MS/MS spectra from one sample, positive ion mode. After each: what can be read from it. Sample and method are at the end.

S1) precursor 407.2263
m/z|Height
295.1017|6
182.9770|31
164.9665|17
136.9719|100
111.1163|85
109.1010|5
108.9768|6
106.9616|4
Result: Ion C20H39O4S2+, likely [M+H]+ of C20H38O4S2; structure open. Estimated probability 0.97. Eluted at 25.6 min.
Structure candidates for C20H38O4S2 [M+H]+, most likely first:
- 14% CCCCC(CC)COC(=O)CSSCC(=O)OCC(CC)CCCC
- 12% CC(C)CCCCCOC(=O)CSSCC(=O)OCCCCCC(C)C
- 6% octyl 2-[(2-octoxy-2-oxoethyl)disulfanyl]acetate, CCCCCCCCOC(=O)CSSCC(=O)OCCCCCCCC
- 68% not listed
Annotated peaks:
- 106.9616: C2H3OS2+
- 108.9768: C2H5OS2+
- 109.1010: C8H13+
- 111.1163: C8H15+
- 136.9719: C3H5O2S2+
- 164.9665: C4H5O3S2+
- 182.9770: C4H7O4S2+
- 295.1017: C12H23O4S2+ (loss of C8H16)

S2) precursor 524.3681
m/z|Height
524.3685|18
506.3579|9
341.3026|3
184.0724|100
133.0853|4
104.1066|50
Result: LPC 18:0, C26H54NO7P, [M+H]+; lysophosphatidylcholine by its class-specific fragments. Eluted at 25.3 min.
Annotated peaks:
- 104.1066: C5H14NO+
- 184.0724: C5H15NO4P+
- 506.3579: C26H53NO6P+ (loss of H2O)
- 524.3685: C26H55NO7P+ precursor

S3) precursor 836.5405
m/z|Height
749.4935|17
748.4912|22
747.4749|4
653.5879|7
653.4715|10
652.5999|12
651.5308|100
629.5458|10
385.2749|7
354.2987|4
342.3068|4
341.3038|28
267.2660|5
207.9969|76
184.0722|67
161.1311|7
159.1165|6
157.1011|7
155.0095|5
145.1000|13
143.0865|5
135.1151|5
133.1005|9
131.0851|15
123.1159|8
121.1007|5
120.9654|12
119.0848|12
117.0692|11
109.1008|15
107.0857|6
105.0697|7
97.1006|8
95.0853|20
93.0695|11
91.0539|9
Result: [M+H]+ of PS 40:6, C46H78NO10P (rule-based lipid annotation). Eluted at 28.1 min.
Annotated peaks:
- 91.0539: C7H7+
- 93.0695: C7H9+
- 95.0853: C7H11+
- 97.1006: C7H13+
- 105.0697: C8H9+
- 107.0857: C8H11+
- 109.1008: C8H13+
- 117.0692: C9H9+
- 119.0848: C9H11+
- 121.1007: C9H13+
- 123.1159: C9H15+
- 131.0851: C10H11+
- 133.1005: C10H13+
- 145.1000: C11H13+
- 155.0095: C3H8O5P+
- 157.1011: C12H13+
- 159.1165: C12H15+
- 161.1311: C12H17+
- 267.2660: C18H35O+
- 341.3038: C21H41O3+
- 354.2987: C21H40NO3+
- 629.5458: C41H73O4+
- 652.5999: C44H78NO2+ (loss of C2HO8P)
- 653.4715: C34H70O9P+ (loss of C12H9NO)
- 747.4749: C46H68O6P+ (loss of H11NO4)
- 748.4912: C42H71NO8P+ (loss of C4H8O2)

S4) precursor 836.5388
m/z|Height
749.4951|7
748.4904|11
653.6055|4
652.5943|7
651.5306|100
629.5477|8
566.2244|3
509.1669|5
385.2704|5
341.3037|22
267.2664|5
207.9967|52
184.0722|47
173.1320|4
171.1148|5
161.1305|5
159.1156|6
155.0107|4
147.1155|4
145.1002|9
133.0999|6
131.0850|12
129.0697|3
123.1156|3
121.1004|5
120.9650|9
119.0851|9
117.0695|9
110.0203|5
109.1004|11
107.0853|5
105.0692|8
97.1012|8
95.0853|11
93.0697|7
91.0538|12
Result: Fragments are those of a phosphatidylserine. Mass fits PS 40:6, C46H78NO10P, as [M+H]+. Eluted at 30.8 min.
Annotated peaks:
- 91.0538: C7H7+
- 93.0697: C7H9+
- 95.0853: C7H11+
- 97.1012: C7H13+
- 105.0692: C8H9+
- 107.0853: C8H11+
- 109.1004: C8H13+
- 117.0695: C9H9+
- 119.0851: C9H11+
- 121.1004: C9H13+
- 131.0850: C10H11+
- 133.0999: C10H13+
- 145.1002: C11H13+
- 147.1155: C11H15+
- 155.0107: C3H8O5P+
- 159.1156: C12H15+
- 173.1320: C13H17+
- 267.2664: C18H35O+
- 341.3037: C21H41O3+
- 629.5477: C41H73O4+
- 748.4904: C42H71NO8P+ (loss of C4H8O2)

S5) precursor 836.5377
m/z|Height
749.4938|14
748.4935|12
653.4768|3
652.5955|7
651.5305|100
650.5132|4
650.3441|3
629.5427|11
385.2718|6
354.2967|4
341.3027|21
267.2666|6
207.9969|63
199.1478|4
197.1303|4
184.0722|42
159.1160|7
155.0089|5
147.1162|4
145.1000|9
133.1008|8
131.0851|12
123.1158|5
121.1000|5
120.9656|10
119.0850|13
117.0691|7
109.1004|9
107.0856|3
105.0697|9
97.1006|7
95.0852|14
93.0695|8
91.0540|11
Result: Lipid: PS 40:6 (C46H78NO10P, [M+H]+). Only the total of carbons and double bonds is known. Eluted at 29.2 min.
Annotated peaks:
- 91.0540: C7H7+
- 93.0695: C7H9+
- 95.0852: C7H11+
- 97.1006: C7H13+
- 105.0697: C8H9+
- 109.1004: C8H13+
- 117.0691: C9H9+
- 119.0850: C9H11+
- 121.1000: C9H13+
- 123.1158: C9H15+
- 131.0851: C10H11+
- 133.1008: C10H13+
- 145.1000: C11H13+
- 155.0089: C3H8O5P+
- 159.1160: C12H15+
- 267.2666: C18H35O+
- 341.3027: C21H41O3+
- 385.2718: C25H37O3+
- 650.5132: C42H68NO4+ (loss of C4H11O6P)

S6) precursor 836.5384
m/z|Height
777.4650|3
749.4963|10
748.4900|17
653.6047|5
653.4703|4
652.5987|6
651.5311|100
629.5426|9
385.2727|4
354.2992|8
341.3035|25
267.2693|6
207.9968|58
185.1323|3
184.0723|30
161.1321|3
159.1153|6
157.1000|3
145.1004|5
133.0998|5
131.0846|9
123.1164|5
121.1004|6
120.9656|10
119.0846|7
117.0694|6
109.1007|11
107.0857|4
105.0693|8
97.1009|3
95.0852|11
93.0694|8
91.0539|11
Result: PS 40:6, C46H78NO10P, [M+H]+; phosphatidylserine by its class-specific fragments. Eluted at 32.6 min.
Annotated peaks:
- 91.0539: C7H7+
- 93.0694: C7H9+
- 95.0852: C7H11+
- 105.0693: C8H9+
- 109.1007: C8H13+
- 117.0694: C9H9+
- 119.0846: C9H11+
- 121.1004: C9H13+
- 123.1164: C9H15+
- 131.0846: C10H11+
- 133.0998: C10H13+
- 145.1004: C11H13+
- 159.1153: C12H15+
- 341.3035: C21H41O3+
- 354.2992: C21H40NO3+
- 385.2727: C25H37O3+
- 652.5987: C44H78NO2+ (loss of C2HO8P)
- 653.4703: C34H70O9P+ (loss of C12H9NO)
- 748.4900: C42H71NO8P+ (loss of C4H8O2)

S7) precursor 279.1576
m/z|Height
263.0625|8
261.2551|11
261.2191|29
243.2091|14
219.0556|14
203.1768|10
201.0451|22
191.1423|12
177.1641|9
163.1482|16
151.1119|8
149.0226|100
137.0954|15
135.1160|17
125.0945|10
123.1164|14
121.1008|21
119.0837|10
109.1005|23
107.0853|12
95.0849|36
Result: Ion C16H23O4+, likely [M+H]+ of C16H22O4; structure open. Estimated probability 0.96. Eluted at 25.2 min.
Structure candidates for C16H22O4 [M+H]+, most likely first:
- 30% Dibutyl phthalate, CCCCOC(=O)c1ccccc1C(=O)OCCCC
- 5% Diisobutyl phthalate, CC(C)COC(=O)c1ccccc1C(=O)OCC(C)C
- 65% not listed
Annotated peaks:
- 95.0849: C7H11+ (loss of C9H12O4)
- 107.0853: C8H11+ (loss of C8H12O4)
- 109.1005: C8H13+ (loss of C8H10O4)
- 121.1008: C9H13+ (loss of C7H10O4)
- 123.1164: C9H15+ (loss of C7H8O4)
- 135.1160: C10H15+ (loss of C6H8O4)
- 137.0954: C9H13O+ (loss of C7H10O3)
- 149.0226: C8H5O3+ (loss of C8H18O)
- 151.1119: C10H15O+ (loss of C6H8O3)
- 163.1482: C12H19+ (loss of C4H4O4)
- 191.1423: C13H19O+ (loss of C3H4O3)

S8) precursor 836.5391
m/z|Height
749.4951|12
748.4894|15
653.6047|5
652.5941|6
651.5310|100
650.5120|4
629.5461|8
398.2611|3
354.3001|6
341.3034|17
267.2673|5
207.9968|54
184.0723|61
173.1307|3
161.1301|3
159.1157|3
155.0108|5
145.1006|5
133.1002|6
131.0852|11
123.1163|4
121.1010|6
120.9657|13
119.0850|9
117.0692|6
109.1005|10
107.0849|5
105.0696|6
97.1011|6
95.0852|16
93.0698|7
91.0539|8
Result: Level 3: PS 40:6 | C46H78NO10P | [M+H]+. Eluted at 27.0 min.
Annotated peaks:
- 91.0539: C7H7+
- 93.0698: C7H9+
- 95.0852: C7H11+
- 97.1011: C7H13+
- 105.0696: C8H9+
- 107.0849: C8H11+
- 109.1005: C8H13+
- 117.0692: C9H9+
- 119.0850: C9H11+
- 121.1010: C9H13+
- 131.0852: C10H11+
- 133.1002: C10H13+
- 145.1006: C11H13+
- 267.2673: C18H35O+
- 341.3034: C21H41O3+
- 354.3001: C21H40NO3+
- 629.5461: C41H73O4+
- 748.4894: C42H71NO8P+ (loss of C4H8O2)

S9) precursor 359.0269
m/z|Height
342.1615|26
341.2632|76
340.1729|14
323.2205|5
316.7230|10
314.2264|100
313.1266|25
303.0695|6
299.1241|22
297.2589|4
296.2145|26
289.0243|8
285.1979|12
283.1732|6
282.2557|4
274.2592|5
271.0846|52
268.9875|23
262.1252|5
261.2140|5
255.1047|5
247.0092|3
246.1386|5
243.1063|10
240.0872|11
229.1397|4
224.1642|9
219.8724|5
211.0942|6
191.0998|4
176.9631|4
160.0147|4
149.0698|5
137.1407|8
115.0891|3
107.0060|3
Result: Not annotated. Eluted at 32.5 min.

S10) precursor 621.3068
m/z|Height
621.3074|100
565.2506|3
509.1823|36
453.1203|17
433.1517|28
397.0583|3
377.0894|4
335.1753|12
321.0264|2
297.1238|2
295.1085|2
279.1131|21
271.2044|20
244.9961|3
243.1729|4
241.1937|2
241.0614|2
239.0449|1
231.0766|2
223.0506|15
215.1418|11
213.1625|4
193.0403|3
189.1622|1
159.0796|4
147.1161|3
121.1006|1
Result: Ion C33H51O7P2+, likely [M+H]+ of C33H50O7P2; structure open. Class: Benzene and substituted derivatives. Estimated probability 0.96. Eluted at 31.3 min.
Structure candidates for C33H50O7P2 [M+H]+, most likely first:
- 30% CC(C)(C)c1ccc(OP2OCC3(CO2)COP(=O)(Oc2ccc(C(C)(C)C)cc2C(C)(C)C)OC3)c(C(C)(C)C)c1
- 4% CC(C)(C)c1ccc(OP2(=O)OCC3(CO2)COP(=O)(c2ccc(C(C)(C)C)cc2C(C)(C)C)OC3)c(C(C)(C)C)c1 (in silico)
- 66% not listed
Annotated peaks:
- 147.1161: C11H15+
- 159.0796: C11H11O+
- 213.1625: C16H21+
- 215.1418: C15H19O+
- 223.0506: C11H12O3P+
- 231.0766: C10H16O4P+
- 241.0614: C11H14O4P+
- 241.1937: C18H25+
- 243.1729: C17H23O+
- 244.9961: C5H11O7P2+
- 271.2044: C19H27O+
- 279.1131: C15H20O3P+
- 295.1085: C15H20O4P+
- 297.1238: C15H22O4P+
- 321.0264: C11H15O7P2+
- 335.1753: C19H28O3P+
- 377.0894: C15H23O7P2+
- 397.0583: C17H19O7P2+
- 433.1517: C19H31O7P2+ (loss of C14H20)
- 453.1203: C21H27O7P2+ (loss of C12H24)
- 509.1823: C25H35O7P2+ (loss of C8H16)
- 621.3074: C33H51O7P2+ precursor

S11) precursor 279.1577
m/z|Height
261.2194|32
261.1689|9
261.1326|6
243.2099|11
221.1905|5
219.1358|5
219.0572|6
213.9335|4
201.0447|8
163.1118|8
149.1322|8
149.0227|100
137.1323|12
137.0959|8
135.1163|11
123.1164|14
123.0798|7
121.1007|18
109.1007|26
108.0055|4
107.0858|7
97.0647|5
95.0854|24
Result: Ion C16H23O4+, likely [M+H]+ of C16H22O4; structure open. Estimated probability 0.98. Eluted at 27.7 min.
Structure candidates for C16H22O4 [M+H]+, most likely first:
- 30% Dibutyl phthalate, CCCCOC(=O)c1ccccc1C(=O)OCCCC
- 5% Diisobutyl phthalate, CC(C)COC(=O)c1ccccc1C(=O)OCC(C)C
- 65% not listed
Annotated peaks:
- 95.0854: C7H11+ (loss of C9H12O4)
- 97.0647: C6H9O+ (loss of C10H14O3)
- 107.0858: C8H11+ (loss of C8H12O4)
- 109.1007: C8H13+ (loss of C8H10O4)
- 121.1007: C9H13+ (loss of C7H10O4)
- 123.0798: C8H11O+ (loss of C8H12O3)
- 123.1164: C9H15+ (loss of C7H8O4)
- 135.1163: C10H15+ (loss of C6H8O4)
- 137.0959: C9H13O+ (loss of C7H10O3)
- 137.1323: C10H17+ (loss of C6H6O4)
- 149.0227: C8H5O3+ (loss of C8H18O)
- 149.1322: C11H17+ (loss of C5H6O4)
- 163.1118: C11H15O+ (loss of C5H8O3)

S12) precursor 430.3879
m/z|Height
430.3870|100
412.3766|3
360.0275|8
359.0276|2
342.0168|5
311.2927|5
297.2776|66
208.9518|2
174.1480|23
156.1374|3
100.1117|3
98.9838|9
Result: Ion C25H52NO4+, likely [M+H]+ of C25H51NO4; structure open. Estimated probability 0.93. Eluted at 28.2 min.
Structure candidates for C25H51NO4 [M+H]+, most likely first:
- 17% CCCCCCCCCCCCCCCC(=O)OC(C)CN(CC(C)O)CC(C)O (in silico)
- 83% not listed
Annotated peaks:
- 156.1374: C9H18NO+
- 174.1480: C9H20NO2+
- 297.2776: C19H37O2+ (loss of C6H15NO2)
- 311.2927: C20H39O2+ (loss of C5H13NO2)
- 412.3766: C25H50NO3+ (loss of H2O)
- 430.3870: C25H52NO4+ precursor

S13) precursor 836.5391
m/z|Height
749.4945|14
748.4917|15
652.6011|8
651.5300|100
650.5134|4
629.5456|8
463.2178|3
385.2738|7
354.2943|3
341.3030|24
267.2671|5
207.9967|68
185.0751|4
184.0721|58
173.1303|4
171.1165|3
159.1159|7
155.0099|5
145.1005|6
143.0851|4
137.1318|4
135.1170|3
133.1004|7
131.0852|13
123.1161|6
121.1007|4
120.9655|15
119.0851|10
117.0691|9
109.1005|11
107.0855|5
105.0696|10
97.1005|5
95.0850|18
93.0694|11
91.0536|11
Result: Lipid: PS 40:6 (C46H78NO10P, [M+H]+). Sum composition; the individual chains are not resolved. Eluted at 24.8 min.
Annotated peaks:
- 91.0536: C7H7+
- 93.0694: C7H9+
- 95.0850: C7H11+
- 97.1005: C7H13+
- 105.0696: C8H9+
- 107.0855: C8H11+
- 109.1005: C8H13+
- 117.0691: C9H9+
- 119.0851: C9H11+
- 121.1007: C9H13+
- 123.1161: C9H15+
- 131.0852: C10H11+
- 133.1004: C10H13+
- 145.1005: C11H13+
- 155.0099: C3H8O5P+
- 159.1159: C12H15+
- 267.2671: C18H35O+
- 341.3030: C21H41O3+
- 385.2738: C25H37O3+
- 629.5456: C41H73O4+
- 652.6011: C44H78NO2+ (loss of C2HO8P)

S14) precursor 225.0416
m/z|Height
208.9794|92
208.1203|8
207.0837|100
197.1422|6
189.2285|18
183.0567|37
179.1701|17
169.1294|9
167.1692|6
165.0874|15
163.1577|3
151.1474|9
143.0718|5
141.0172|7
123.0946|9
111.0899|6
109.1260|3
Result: Not annotated. Eluted at 29.9 min.

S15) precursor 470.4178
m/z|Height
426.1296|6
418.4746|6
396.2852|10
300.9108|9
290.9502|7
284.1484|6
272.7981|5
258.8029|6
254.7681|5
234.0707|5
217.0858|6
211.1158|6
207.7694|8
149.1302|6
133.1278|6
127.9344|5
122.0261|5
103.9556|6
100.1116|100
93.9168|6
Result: Ion formula C28H56NO4+; adduct and structure open. Estimated probability 0.90. Eluted at 28.5 min.
Annotated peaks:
- 100.1116: C6H14N+

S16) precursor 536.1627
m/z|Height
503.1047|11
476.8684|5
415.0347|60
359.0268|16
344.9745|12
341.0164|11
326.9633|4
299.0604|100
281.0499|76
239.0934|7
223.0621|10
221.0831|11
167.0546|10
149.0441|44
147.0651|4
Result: Unassigned. Eluted at 31.6 min.

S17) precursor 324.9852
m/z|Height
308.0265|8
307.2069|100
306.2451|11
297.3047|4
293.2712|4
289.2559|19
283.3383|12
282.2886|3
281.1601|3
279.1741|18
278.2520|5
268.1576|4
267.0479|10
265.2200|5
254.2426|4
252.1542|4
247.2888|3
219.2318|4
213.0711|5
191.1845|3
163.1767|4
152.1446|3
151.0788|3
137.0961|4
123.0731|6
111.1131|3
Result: Unassigned. Eluted at 27.0 min.

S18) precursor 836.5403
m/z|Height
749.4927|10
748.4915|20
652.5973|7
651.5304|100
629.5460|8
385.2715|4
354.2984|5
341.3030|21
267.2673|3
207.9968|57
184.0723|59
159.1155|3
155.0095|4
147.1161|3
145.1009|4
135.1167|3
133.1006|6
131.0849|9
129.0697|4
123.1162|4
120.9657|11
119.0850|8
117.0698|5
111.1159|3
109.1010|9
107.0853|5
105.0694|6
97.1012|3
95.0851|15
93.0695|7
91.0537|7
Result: phosphatidylserine; PS 40:6; C46H78NO10P; [M+H]+. Eluted at 25.8 min.
Annotated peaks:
- 91.0537: C7H7+
- 93.0695: C7H9+
- 95.0851: C7H11+
- 105.0694: C8H9+
- 107.0853: C8H11+
- 109.1010: C8H13+
- 117.0698: C9H9+
- 119.0850: C9H11+
- 129.0697: C10H9+
- 131.0849: C10H11+
- 133.1006: C10H13+
- 145.1009: C11H13+
- 341.3030: C21H41O3+
- 354.2984: C21H40NO3+
- 629.5460: C41H73O4+
- 652.5973: C44H78NO2+ (loss of C2HO8P)
- 748.4915: C42H71NO8P+ (loss of C4H8O2)

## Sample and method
Source: Mus musculus
MS platform: LTQ Orbitrap Velos Pro
Sample: method: lipidomics LC-MS/MS positive mode, LTQ Orbitrap Velos Pro; time: 7 days; treatment: mock inoculation (PBS); material: lung
Dataset: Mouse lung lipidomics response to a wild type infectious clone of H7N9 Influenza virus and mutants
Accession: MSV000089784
